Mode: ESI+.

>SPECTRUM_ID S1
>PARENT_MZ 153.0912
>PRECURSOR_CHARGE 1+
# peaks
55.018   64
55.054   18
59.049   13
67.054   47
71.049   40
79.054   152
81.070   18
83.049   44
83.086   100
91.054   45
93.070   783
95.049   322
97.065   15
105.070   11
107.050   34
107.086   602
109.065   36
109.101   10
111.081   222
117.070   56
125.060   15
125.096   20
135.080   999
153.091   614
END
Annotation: The ion is C9H13O2+. Possibly formed in the source. (p = 1.00). tR 213 s.

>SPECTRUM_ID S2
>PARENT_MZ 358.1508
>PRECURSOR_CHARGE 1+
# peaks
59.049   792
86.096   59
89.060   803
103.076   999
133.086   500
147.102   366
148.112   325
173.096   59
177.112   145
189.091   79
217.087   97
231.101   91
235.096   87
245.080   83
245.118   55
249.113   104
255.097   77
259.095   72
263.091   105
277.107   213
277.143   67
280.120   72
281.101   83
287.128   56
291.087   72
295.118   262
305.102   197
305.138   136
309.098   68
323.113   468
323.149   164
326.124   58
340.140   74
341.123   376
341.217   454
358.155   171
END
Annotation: The ion is C16H24NO8+. (p = 1.00). tR 216 s.

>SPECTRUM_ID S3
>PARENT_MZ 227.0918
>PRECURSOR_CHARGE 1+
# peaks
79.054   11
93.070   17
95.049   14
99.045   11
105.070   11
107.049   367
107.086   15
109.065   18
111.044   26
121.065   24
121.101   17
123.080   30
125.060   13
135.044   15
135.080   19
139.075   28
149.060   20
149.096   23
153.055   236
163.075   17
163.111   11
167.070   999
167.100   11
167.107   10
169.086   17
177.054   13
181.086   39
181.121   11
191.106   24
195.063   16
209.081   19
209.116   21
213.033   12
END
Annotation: The ion is C11H15O5+. (p = 1.00). tR 210 s.

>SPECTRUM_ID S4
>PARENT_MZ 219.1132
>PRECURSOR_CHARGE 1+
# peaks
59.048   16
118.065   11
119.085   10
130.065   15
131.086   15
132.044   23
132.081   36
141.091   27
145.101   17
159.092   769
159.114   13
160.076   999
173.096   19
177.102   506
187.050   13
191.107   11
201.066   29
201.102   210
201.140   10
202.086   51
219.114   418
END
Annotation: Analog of C5:0 Serotonin (CCCCC(=O)NCCc1c[nH]c2ccc(O)cc12); mass difference -42.0470, -C3H6. (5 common, 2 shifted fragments) Likely C12H14N2O2, observed as [M+H]+. Treat the relationship as a lead only. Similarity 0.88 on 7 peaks. tR 213 s.

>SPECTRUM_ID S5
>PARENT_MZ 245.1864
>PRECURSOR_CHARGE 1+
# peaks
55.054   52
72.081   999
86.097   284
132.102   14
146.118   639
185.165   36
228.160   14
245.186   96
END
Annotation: Ion C12H25N2O3+, likely [M+H]+ of C12H24N2O3; structure open. Class: Carboxylic acids and derivatives. (p = 1.00). tR 219 s.

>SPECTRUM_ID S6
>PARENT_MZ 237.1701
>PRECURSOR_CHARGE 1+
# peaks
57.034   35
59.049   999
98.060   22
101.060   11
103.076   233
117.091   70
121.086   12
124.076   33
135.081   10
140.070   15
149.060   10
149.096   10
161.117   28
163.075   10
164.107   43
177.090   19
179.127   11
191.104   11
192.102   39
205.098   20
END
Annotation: Ion C11H25O5+, likely [M+H]+ of C11H24O5; structure open. Class: Organooxygen compounds. (p = 0.98). tR 215 s.

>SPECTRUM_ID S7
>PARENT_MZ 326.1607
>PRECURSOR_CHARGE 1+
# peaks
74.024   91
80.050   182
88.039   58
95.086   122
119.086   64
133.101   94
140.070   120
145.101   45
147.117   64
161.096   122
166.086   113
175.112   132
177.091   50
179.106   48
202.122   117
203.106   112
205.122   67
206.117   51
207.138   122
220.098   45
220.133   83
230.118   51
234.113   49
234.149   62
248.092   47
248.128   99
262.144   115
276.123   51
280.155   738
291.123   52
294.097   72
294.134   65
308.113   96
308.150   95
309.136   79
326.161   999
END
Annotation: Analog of 3-Pyrrolidineacetic acid, 2-carboxy-4-[(1Z,3E,5R)-5-carboxy-1-methyl-1,3-hexadien-1-yl]-, (2S,3S,4S)- (CC(=CC=CC(C)C(=O)O)C1CNC(C(=O)O)C1CC(=O)O); mass difference +14.0157, +CH2. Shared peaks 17, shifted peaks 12. That gives C16H23NO6 ([M+H]+). The link is tentative. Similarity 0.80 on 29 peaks. tR 216 s.

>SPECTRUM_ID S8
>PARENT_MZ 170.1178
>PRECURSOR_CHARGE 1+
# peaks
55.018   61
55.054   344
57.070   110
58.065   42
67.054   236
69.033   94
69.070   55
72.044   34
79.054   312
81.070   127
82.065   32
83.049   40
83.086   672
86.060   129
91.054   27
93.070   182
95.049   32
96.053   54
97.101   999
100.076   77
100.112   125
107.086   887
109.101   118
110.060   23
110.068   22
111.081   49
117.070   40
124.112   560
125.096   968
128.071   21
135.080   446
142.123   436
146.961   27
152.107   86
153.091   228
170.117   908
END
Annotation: The ion is C9H16NO2+. (p = 1.00). tR 218 s.

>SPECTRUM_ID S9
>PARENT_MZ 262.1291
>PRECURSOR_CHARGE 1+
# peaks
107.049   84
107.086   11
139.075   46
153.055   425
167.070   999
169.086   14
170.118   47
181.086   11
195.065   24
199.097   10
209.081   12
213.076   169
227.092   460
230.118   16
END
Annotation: Ion C11H20NO6+, likely [M+NH4]+ of C11H16O6; structure open. (p = 0.99). tR 210 s.

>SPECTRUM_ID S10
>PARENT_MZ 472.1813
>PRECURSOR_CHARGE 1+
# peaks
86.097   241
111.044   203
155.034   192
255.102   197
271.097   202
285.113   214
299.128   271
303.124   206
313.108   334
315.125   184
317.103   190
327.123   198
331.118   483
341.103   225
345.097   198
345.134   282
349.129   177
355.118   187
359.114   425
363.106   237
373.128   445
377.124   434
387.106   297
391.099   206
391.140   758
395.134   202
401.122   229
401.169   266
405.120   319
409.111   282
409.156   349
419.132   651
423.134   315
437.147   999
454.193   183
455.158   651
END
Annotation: The ion is C21H30NO11+. (p = 0.99). tR 217 s.

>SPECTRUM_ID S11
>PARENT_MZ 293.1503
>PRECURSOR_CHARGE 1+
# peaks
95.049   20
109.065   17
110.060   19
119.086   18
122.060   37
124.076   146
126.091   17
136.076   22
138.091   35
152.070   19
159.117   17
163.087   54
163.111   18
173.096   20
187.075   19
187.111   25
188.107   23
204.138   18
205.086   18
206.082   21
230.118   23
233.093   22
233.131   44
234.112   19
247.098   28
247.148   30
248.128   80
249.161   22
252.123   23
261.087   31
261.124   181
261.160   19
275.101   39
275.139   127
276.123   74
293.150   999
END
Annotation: The ion is C15H21N2O4+. (p = 0.99). tR 216 s.

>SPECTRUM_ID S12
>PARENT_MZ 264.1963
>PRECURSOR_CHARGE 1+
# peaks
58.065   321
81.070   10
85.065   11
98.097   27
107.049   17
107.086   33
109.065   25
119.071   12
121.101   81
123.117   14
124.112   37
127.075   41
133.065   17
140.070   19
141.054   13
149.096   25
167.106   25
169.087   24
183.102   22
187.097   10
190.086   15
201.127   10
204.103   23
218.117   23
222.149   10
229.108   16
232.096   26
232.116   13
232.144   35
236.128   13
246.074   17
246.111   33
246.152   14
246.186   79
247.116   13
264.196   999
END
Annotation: The ion is C16H26NO2+. (p = 1.00). tR 208 s.

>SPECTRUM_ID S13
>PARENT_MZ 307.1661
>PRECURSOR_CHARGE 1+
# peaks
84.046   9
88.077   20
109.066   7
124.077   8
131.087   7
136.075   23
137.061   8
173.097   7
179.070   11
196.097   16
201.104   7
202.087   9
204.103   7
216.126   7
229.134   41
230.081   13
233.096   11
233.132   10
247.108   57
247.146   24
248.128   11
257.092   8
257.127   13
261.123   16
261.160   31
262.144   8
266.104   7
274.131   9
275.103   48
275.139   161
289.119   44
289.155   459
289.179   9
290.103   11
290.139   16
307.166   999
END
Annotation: The ion is C16H23N2O4+. (p = 0.91). tR 210 s.

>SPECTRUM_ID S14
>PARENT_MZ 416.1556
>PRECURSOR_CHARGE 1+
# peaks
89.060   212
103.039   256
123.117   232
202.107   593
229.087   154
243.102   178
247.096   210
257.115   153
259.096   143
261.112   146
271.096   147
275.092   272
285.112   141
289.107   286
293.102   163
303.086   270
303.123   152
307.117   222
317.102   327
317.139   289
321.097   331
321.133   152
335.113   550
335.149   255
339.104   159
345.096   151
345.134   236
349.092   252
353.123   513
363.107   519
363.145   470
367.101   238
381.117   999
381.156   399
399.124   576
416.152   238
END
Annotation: The ion is C18H26NO10+. (p = 1.00). tR 209 s.

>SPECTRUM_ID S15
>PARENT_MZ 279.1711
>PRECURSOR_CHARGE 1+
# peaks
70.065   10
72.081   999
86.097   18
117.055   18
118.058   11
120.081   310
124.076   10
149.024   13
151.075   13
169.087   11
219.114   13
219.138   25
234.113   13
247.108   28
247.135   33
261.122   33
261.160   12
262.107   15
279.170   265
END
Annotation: Ion C15H23N2O3+, likely [M+H]+ of C15H22N2O3; structure open. Class: Carboxylic acids and derivatives. (p = 0.91). tR 214 s.

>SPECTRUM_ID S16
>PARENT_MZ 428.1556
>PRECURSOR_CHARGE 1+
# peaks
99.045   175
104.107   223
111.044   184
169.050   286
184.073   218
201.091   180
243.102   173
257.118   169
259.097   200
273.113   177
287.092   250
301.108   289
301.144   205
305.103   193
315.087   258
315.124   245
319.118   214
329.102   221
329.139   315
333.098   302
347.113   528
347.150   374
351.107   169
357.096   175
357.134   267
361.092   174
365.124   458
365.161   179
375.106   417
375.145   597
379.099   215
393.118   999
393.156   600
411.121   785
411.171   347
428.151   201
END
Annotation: The ion is C19H26NO10+. (p = 0.99). tR 214 s.

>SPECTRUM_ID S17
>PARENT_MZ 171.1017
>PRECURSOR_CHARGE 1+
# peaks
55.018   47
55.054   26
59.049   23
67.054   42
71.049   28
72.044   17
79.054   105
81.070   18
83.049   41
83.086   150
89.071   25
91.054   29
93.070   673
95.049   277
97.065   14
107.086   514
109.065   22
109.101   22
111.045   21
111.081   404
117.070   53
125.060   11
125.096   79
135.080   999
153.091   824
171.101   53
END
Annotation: The ion is C9H15O3+. (p = 1.00). tR 213 s.

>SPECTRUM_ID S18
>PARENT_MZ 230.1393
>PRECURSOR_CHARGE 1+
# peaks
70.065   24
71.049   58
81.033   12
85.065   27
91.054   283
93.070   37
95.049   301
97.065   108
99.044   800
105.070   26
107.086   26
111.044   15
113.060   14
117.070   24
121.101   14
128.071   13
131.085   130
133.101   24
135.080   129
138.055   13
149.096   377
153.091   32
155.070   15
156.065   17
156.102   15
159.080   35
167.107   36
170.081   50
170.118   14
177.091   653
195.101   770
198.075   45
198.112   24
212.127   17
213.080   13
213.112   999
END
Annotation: Ion C11H20NO4+, likely [M+NH4]+ of C11H16O4; structure open. (p = 0.95). tR 209 s.
Candidates for C11H16O4 [M+NH4]+, with the chance of each: 1-(2-methyl-5-oxooxolan-2-yl)hexane-2,5-dione, CC(=O)CCC(=O)CC1(C)CCC(=O)O1 0.27; something else 0.73

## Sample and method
Listed for the study as a whole: environmental samples, Synechococcus
Instrument: Q Exactive
Sample: material: marine DOM extract with 5 ug/mL algae extract added; method: positive mode, Q Exactive, MS2 DDA
Data set: DOM LCMS Interlab Ring Trial - Lab 2
